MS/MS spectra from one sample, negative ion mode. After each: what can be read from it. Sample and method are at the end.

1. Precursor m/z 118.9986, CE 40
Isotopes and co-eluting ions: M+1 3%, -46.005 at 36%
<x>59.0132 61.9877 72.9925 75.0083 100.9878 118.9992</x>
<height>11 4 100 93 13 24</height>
Composition C3H3O5-; not identified further. It comes off at 2.9 min.
Assigned peaks: 72.9925 = C2HO3- (CH2O2 lost) | 75.0083 = C2H3O3- (CO2 lost) | 100.9878 = C3HO4- (H2O lost) | 118.9992 = precursor

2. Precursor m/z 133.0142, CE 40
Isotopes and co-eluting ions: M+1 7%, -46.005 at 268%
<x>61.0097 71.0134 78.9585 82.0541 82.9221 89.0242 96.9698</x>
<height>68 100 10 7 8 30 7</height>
Composition C4H5O5-; not identified further. It comes off at 2.9 min.
Assigned peaks: 71.0134 = C3H3O2- (CH2O3 lost) | 89.0242 = C3H5O3- (CO2 lost)

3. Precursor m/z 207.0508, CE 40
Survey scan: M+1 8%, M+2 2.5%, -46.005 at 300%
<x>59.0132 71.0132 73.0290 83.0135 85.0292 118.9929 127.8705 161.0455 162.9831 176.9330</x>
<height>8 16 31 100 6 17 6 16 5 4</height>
Composition C7H11O7-; not identified further. It comes off at 3.0 min.
Assigned peaks: 59.0132 = C2H3O2- | 71.0132 = C3H3O2- | 73.0290 = C3H5O2- | 83.0135 = C4H3O2- | 85.0292 = C4H5O2- | 161.0455 = C6H9O5- (CH2O2 lost)

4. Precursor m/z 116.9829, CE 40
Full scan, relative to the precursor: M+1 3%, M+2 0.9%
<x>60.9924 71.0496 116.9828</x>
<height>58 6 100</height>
Composition C3HO5-; not identified further. It comes off at 3.0 min.
Assigned peaks: 60.9924 = CHO3- (C2O2 lost) | 116.9828 = precursor

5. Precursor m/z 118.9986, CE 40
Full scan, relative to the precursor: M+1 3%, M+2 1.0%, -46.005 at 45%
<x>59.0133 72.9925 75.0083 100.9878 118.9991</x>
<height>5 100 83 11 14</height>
Composition C3H3O5-; not identified further. It comes off at 3.1 min.
Assigned peaks: 72.9925 = C2HO3- (CH2O2 lost) | 75.0083 = C2H3O3- (CO2 lost) | 100.9878 = C3HO4- (H2O lost) | 118.9991 = precursor

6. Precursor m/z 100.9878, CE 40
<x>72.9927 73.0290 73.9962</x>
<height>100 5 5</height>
C3HO4-; most likely C3H2O4 as [M-H]-. No structure assigned. It comes off at 3.1 min.
Assigned peaks: 72.9927 = C2HO3- (CO lost)
Possible structures (probability): 4-hydroxyoxetane-2,3-dione, O=C1OC(O)C1=O as [M-H]- (0.13) | 2,3-Dioxopropanoic acid, O=CC(=O)C(=O)O as [M-H]- (0.09) | 2,5,6-trioxatricyclo[2.1.1.01,4]hexan-3-ol, OC1OC23OC12O3 as [M-H]- (0.06) | formyl 2-oxoacetate, O=COC(=O)C=O as [M-H]- (0.04) | Tartronic acid, O=C(O)C(O)C(=O)O as [M-H-H2O]- (0.03) | not listed (0.65)

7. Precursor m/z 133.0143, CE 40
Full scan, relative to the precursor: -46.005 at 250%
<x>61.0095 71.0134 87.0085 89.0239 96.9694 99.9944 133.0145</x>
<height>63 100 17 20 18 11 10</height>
Composition C4H5O5-; not identified further. It comes off at 3.1 min.
Assigned peaks: 71.0134 = C3H3O2- (CH2O3 lost) | 87.0085 = C3H3O3- (CH2O2 lost) | 89.0239 = C3H5O3- (CO2 lost) | 133.0145 = precursor

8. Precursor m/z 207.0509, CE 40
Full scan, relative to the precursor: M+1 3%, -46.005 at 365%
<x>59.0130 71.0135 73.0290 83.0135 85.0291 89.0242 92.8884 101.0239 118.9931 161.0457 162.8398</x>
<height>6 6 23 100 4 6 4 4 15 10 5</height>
Composition C7H11O7-; not identified further. It comes off at 3.1 min.
Assigned peaks: 59.0130 = C2H3O2- | 71.0135 = C3H3O2- | 73.0290 = C3H5O2- | 83.0135 = C4H3O2- | 85.0291 = C4H5O2- | 89.0242 = C3H5O3- | 101.0239 = C4H5O3- | 161.0457 = C6H9O5- (CH2O2 lost)

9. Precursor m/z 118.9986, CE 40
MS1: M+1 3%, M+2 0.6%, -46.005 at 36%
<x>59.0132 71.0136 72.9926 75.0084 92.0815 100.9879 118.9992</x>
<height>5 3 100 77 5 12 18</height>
Composition C3H3O5-; not identified further. It comes off at 3.2 min.
Assigned peaks: 72.9926 = C2HO3- (CH2O2 lost) | 75.0084 = C2H3O3- (CO2 lost) | 100.9879 = C3HO4- (H2O lost) | 118.9992 = precursor

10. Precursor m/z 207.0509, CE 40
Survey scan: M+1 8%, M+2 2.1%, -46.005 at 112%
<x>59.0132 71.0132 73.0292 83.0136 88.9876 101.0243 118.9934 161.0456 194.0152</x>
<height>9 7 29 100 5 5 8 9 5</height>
Composition C7H11O7-; not identified further. It comes off at 3.3 min.
Assigned peaks: 59.0132 = C2H3O2- | 71.0132 = C3H3O2- | 73.0292 = C3H5O2- | 83.0136 = C4H3O2- | 88.9876 = C2HO4- | 101.0243 = C4H5O3- | 161.0456 = C6H9O5- (CH2O2 lost)

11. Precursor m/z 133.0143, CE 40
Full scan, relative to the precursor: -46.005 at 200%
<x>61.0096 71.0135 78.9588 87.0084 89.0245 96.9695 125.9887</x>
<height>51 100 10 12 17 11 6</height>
Composition C4H5O5-; not identified further. It comes off at 3.3 min.
Assigned peaks: 71.0135 = C3H3O2- (CH2O3 lost) | 87.0084 = C3H3O3- (CH2O2 lost) | 89.0245 = C3H5O3- (CO2 lost)

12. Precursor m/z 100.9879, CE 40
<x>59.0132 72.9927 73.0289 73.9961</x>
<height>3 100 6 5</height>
C3HO4-; most likely C3H2O4 as [M-H]-. No structure assigned. It comes off at 3.4 min.
Assigned peaks: 72.9927 = C2HO3- (CO lost)
Possible structures (probability): 4-hydroxyoxetane-2,3-dione, O=C1OC(O)C1=O as [M-H]- (0.13) | 2,3-Dioxopropanoic acid, O=CC(=O)C(=O)O as [M-H]- (0.09) | 2,5,6-trioxatricyclo[2.1.1.01,4]hexan-3-ol, OC1OC23OC12O3 as [M-H]- (0.06) | formyl 2-oxoacetate, O=COC(=O)C=O as [M-H]- (0.04) | Tartronic acid, O=C(O)C(O)C(=O)O as [M-H-H2O]- (0.03) | not listed (0.65)

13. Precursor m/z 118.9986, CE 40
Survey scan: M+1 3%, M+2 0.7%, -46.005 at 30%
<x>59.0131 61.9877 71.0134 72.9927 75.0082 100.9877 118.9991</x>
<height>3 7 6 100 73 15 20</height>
Composition C3H3O5-; not identified further. It comes off at 3.4 min.
Assigned peaks: 72.9927 = C2HO3- (CH2O2 lost) | 75.0082 = C2H3O3- (CO2 lost) | 100.9877 = C3HO4- (H2O lost) | 118.9991 = precursor

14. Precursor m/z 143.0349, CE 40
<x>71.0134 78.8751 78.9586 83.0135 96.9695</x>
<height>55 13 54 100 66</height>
Composition C6H7O4-; not identified further. It comes off at 3.5 min.
Assigned peaks: 71.0134 = C3H3O2- (C3H4O2 lost) | 83.0135 = C4H3O2- (C2H4O2 lost)

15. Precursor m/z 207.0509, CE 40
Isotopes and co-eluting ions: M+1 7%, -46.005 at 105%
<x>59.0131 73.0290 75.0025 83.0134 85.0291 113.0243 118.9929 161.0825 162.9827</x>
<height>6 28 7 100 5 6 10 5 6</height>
Composition C7H11O7-; not identified further. It comes off at 3.5 min.
Assigned peaks: 59.0131 = C2H3O2- | 73.0290 = C3H5O2- | 83.0134 = C4H3O2- | 85.0291 = C4H5O2- | 113.0243 = C5H5O3- (C2H6O4 lost)

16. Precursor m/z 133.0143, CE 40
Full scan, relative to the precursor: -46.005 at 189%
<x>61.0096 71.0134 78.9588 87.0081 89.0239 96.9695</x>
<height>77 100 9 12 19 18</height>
Composition C4H5O5-; not identified further. It comes off at 3.5 min.
Assigned peaks: 71.0134 = C3H3O2- (CH2O3 lost) | 87.0081 = C3H3O3- (CH2O2 lost) | 89.0239 = C3H5O3- (CO2 lost)

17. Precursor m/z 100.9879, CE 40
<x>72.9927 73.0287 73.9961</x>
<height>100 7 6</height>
C3HO4-; most likely C3H2O4 as [M-H]-. No structure assigned. It comes off at 3.6 min.
Assigned peaks: 72.9927 = C2HO3- (CO lost)
Possible structures (probability): 4-hydroxyoxetane-2,3-dione, O=C1OC(O)C1=O as [M-H]- (0.13) | 2,3-Dioxopropanoic acid, O=CC(=O)C(=O)O as [M-H]- (0.09) | 2,5,6-trioxatricyclo[2.1.1.01,4]hexan-3-ol, OC1OC23OC12O3 as [M-H]- (0.06) | formyl 2-oxoacetate, O=COC(=O)C=O as [M-H]- (0.04) | Tartronic acid, O=C(O)C(O)C(=O)O as [M-H-H2O]- (0.03) | not listed (0.65)

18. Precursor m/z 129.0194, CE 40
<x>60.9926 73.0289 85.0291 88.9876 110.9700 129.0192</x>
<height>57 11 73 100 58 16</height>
Composition C5H5O4-; not identified further. It comes off at 3.6 min.
Assigned peaks: 60.9926 = CHO3- (C4H4O lost) | 73.0289 = C3H5O2- (C2O2 lost) | 85.0291 = C4H5O2- (CO2 lost) | 88.9876 = C2HO4- (C3H4 lost) | 129.0192 = precursor

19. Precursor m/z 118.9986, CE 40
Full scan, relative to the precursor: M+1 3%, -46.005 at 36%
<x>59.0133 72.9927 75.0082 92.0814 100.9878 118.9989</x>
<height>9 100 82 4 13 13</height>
Composition C3H3O5-; not identified further. It comes off at 3.6 min.
Assigned peaks: 72.9927 = C2HO3- (CH2O2 lost) | 75.0082 = C2H3O3- (CO2 lost) | 100.9878 = C3HO4- (H2O lost) | 118.9989 = precursor

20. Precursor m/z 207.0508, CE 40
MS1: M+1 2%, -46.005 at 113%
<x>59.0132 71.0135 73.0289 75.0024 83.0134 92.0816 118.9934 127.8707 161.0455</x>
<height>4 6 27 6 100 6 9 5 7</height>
Composition C7H11O7-; not identified further. It comes off at 3.7 min.
Assigned peaks: 59.0132 = C2H3O2- | 71.0135 = C3H3O2- | 73.0289 = C3H5O2- | 83.0134 = C4H3O2- | 161.0455 = C6H9O5- (CH2O2 lost)

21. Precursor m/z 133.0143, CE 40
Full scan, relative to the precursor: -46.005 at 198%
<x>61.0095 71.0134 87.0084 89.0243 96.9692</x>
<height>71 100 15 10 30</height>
Composition C4H5O5-; not identified further. It comes off at 3.7 min.
Assigned peaks: 71.0134 = C3H3O2- (CH2O3 lost) | 87.0084 = C3H3O3- (CH2O2 lost) | 89.0243 = C3H5O3- (CO2 lost)

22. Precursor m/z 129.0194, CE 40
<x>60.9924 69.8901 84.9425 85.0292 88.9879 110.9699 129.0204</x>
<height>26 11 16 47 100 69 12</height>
Composition C5H5O4-; not identified further. It comes off at 3.8 min.
Assigned peaks: 60.9924 = CHO3- (C4H4O lost) | 85.0292 = C4H5O2- (CO2 lost) | 88.9879 = C2HO4- (C3H4 lost) | 129.0204 = precursor

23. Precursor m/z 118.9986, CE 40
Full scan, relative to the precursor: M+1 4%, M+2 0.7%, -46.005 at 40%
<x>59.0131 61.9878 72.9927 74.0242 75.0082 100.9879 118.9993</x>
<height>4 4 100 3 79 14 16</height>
Composition C3H3O5-; not identified further. It comes off at 3.8 min.
Assigned peaks: 72.9927 = C2HO3- (CH2O2 lost) | 75.0082 = C2H3O3- (CO2 lost) | 100.9879 = C3HO4- (H2O lost) | 118.9993 = precursor

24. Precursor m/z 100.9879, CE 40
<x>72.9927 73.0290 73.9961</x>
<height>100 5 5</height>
C3HO4-; most likely C3H2O4 as [M-H]-. No structure assigned. It comes off at 3.8 min.
Assigned peaks: 72.9927 = C2HO3- (CO lost)
Possible structures (probability): 4-hydroxyoxetane-2,3-dione, O=C1OC(O)C1=O as [M-H]- (0.13) | 2,3-Dioxopropanoic acid, O=CC(=O)C(=O)O as [M-H]- (0.09) | 2,5,6-trioxatricyclo[2.1.1.01,4]hexan-3-ol, OC1OC23OC12O3 as [M-H]- (0.06) | formyl 2-oxoacetate, O=COC(=O)C=O as [M-H]- (0.04) | Tartronic acid, O=C(O)C(O)C(=O)O as [M-H-H2O]- (0.03) | not listed (0.65)

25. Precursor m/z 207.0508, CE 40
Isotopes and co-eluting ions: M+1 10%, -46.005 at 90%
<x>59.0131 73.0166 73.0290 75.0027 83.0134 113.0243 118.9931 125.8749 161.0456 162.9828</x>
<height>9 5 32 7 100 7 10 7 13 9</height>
Composition C7H11O7-; not identified further. It comes off at 3.8 min.
Assigned peaks: 59.0131 = C2H3O2- | 73.0290 = C3H5O2- | 83.0134 = C4H3O2- | 113.0243 = C5H5O3- (C2H6O4 lost) | 161.0456 = C6H9O5- (CH2O2 lost)

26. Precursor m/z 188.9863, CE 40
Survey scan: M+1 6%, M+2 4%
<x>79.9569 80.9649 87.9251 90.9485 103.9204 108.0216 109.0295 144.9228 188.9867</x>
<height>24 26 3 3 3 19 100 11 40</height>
C6H5O5S-; most likely C6H6O5S as [M-H]-. No structure assigned. It comes off at 3.9 min.
Assigned peaks: 80.9649 = HO3S- | 108.0216 = C6H4O2-• | 109.0295 = C6H5O2- (SO3 lost) | 188.9867 = precursor
Possible structures for C6H6O5S [M-H]- (probability): Quinol sulfate, O=S(=O)(O)Oc1ccc(O)cc1 (0.23) | 1-hydroxy-6-oxocyclohexa-2,4-diene-1-sulfonic acid, O=C1C=CC=CC1(O)S(=O)(=O)O (0.13) | Pyrocatechol sulfate, O=S(=O)(O)Oc1ccccc1O (0.09) | 2,5-dioxocyclohex-3-ene-1-sulfonic acid, O=C1C=CC(=O)C(S(=O)(=O)O)C1 (0.05) | 1-hydroxy-4-oxocyclohexa-2,5-diene-1-sulfonic acid, O=C1C=CC(O)(S(=O)(=O)O)C=C1 (0.03) | not listed (0.47)

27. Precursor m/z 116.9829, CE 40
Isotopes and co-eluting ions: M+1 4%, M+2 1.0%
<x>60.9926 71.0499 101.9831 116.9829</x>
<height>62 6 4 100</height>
Composition C3HO5-; not identified further. It comes off at 3.9 min.
Assigned peaks: 60.9926 = CHO3- (C2O2 lost) | 116.9829 = precursor

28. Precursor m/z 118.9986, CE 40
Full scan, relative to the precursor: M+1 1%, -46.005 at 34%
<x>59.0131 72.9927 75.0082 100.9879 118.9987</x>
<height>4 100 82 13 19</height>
Composition C3H3O5-; not identified further. It comes off at 4.0 min.
Assigned peaks: 72.9927 = C2HO3- (CH2O2 lost) | 75.0082 = C2H3O3- (CO2 lost) | 100.9879 = C3HO4- (H2O lost) | 118.9987 = precursor

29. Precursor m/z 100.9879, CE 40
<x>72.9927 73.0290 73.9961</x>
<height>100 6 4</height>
C3HO4-; most likely C3H2O4 as [M-H]-. No structure assigned. It comes off at 4.0 min.
Assigned peaks: 72.9927 = C2HO3- (CO lost)
Possible structures (probability): 4-hydroxyoxetane-2,3-dione, O=C1OC(O)C1=O as [M-H]- (0.13) | 2,3-Dioxopropanoic acid, O=CC(=O)C(=O)O as [M-H]- (0.09) | 2,5,6-trioxatricyclo[2.1.1.01,4]hexan-3-ol, OC1OC23OC12O3 as [M-H]- (0.06) | formyl 2-oxoacetate, O=COC(=O)C=O as [M-H]- (0.04) | Tartronic acid, O=C(O)C(O)C(=O)O as [M-H-H2O]- (0.03) | not listed (0.65)

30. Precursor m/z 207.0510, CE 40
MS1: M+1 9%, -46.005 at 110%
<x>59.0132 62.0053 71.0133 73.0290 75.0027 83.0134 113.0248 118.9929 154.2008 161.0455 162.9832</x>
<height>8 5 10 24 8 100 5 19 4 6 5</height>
Composition C7H11O7-; not identified further. It comes off at 4.0 min.
Assigned peaks: 59.0132 = C2H3O2- | 71.0133 = C3H3O2- | 73.0290 = C3H5O2- | 83.0134 = C4H3O2- | 113.0248 = C5H5O3- (C2H6O4 lost) | 161.0455 = C6H9O5- (CH2O2 lost)

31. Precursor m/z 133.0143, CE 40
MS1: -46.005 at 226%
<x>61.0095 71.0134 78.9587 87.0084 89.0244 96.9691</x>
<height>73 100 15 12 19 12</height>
Composition C4H5O5-; not identified further. It comes off at 4.1 min.
Assigned peaks: 71.0134 = C3H3O2- (CH2O3 lost) | 87.0084 = C3H3O3- (CH2O2 lost) | 89.0244 = C3H5O3- (CO2 lost)

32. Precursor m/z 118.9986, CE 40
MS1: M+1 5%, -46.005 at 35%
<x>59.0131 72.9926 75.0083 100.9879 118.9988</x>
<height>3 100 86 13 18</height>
Composition C3H3O5-; not identified further. It comes off at 4.1 min.
Assigned peaks: 72.9926 = C2HO3- (CH2O2 lost) | 75.0083 = C2H3O3- (CO2 lost) | 100.9879 = C3HO4- (H2O lost) | 118.9988 = precursor

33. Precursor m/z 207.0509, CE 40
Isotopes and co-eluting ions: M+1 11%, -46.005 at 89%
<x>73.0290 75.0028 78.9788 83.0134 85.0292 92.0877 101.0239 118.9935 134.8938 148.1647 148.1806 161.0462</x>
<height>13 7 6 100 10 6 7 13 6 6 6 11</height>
Composition C7H11O7-; not identified further. It comes off at 4.2 min.
Assigned peaks: 73.0290 = C3H5O2- | 83.0134 = C4H3O2- | 85.0292 = C4H5O2- | 101.0239 = C4H5O3- | 161.0462 = C6H9O5- (CH2O2 lost)

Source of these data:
Sample origin: Canis lupus familiaris
Acquired on: Thermo Q Exactive Orbitrap
Preparation in this study: Serum (100 µL) precipitated with 8:1:1 acetonitrile:methanol:acetone, dried, reconstituted in 0.1% formic acid; reversed-phase C18-PFP UHPLC, Q Exactive Orbitrap, positive and negative ESI separate injections.
Material: serum
Run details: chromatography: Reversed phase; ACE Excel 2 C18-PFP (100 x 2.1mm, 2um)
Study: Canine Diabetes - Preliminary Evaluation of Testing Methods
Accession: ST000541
